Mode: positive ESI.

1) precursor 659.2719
{97.029   87 C5H5O2+ | 136.076   65 C8H10NO+ | 138.092   68 C8H12NO+ | 166.087   107 C9H12NO2+ | 172.039   287 C10H6NO2+ | 198.092   222 C13H12NO+ | 204.066   399 C11H10NO3+ | 215.118   198 C13H15N2O+ | 226.087   71 C14H12NO2+ | 243.113   999 C14H15N2O2+ | 285.124   952 C16H17N2O3+ | 303.134   970 C16H19N2O4+ | 325.119   82 C18H17N2O4+ | 641.262   125 C35H37N4O8+ loss of H2O}
Assignment: Likely formula C35H38N4O9 ([M+H]+, ion C35H39N4O9+). Energy setting: 27.5.
Possible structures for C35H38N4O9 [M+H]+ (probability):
COC(=O)C1C(=O)c2c([nH]c(Cc3[nH]c(C=O)c(C)c3CCO)c2C)C1c1[nH]c(C=C2NC(=O)C(C3CO3)=C2C)c(C)c1CCC(=O)O (in silico) (10%)
something else (90%)

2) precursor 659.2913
{97.029   999 C5H5O2+ | 117.034   140 C8H5O+ | 145.029   435 C9H5O2+ | 149.024   101 C8H5O3+ | 153.128   254 C10H17O+ | 157.065   80 C11H9O+ | 167.034   607 C8H7O4+ | 177.055   946 C10H9O3+ | 189.091   80 C12H13O2+ | 217.086   83 C13H13O3+ | 227.070   67 C14H11O3+ | 245.081   121 C14H13O4+ | 291.086   460 C15H15O6+ | 309.097   97 C15H17O7+}
Assignment: Likely formula C31H46O15 ([M+H]+, ion C31H47O15+). Energy setting: 27.5.

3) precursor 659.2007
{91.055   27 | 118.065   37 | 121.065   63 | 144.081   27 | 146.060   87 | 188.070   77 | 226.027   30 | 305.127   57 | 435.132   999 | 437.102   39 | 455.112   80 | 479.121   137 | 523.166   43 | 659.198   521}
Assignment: Unassigned. Energy setting: 27.5.

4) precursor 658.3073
{91.055   186 C7H7+ | 93.070   237 C7H9+ | 97.029   430 C5H5O2+ | 107.086   173 C8H11+ | 117.034   115 C8H5O+ | 119.049   72 C8H7O+ | 135.117   193 C10H15+ | 137.060   667 C8H9O2+ | 145.028   409 C9H5O2+ | 167.034   264 C8H7O4+ | 177.055   999 C10H9O3+ | 245.081   49 C14H13O4+ | 291.086   182 C15H15O6+ | 309.097   56 C15H17O7+}
Assignment: Likely formula C31H44O14 ([M+NH4]+, ion C31H48NO14+). Energy setting: 27.5.

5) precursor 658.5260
{57.071   410 C4H9+ | 67.055   625 C5H7+ | 71.086   280 C5H11+ | 81.071   533 C6H9+ | 93.070   251 C7H9+ | 95.086   311 C7H11+ | 109.102   539 C8H13+ | 229.144   461 C12H21O4+ | 269.174   294 C15H25O4+ | 275.201   328 C18H27O2+ | 313.274   999 C19H37O3+ | 467.373   378 C28H51O5+ loss of C9H21NO3 | 507.406   450 | 587.467   232 C37H63O5+ loss of H9NO3}
Assignment: Likely formula C37H68O8 ([M+NH4]+, ion C37H72NO8+). Energy setting: 27.5.

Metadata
Organism listed for the study: Osmanthus fragrans
MS platform: Q Exactive
Data set: Reference metabolome of Osmanthus fragrans, several tissues, redundant spectra removed
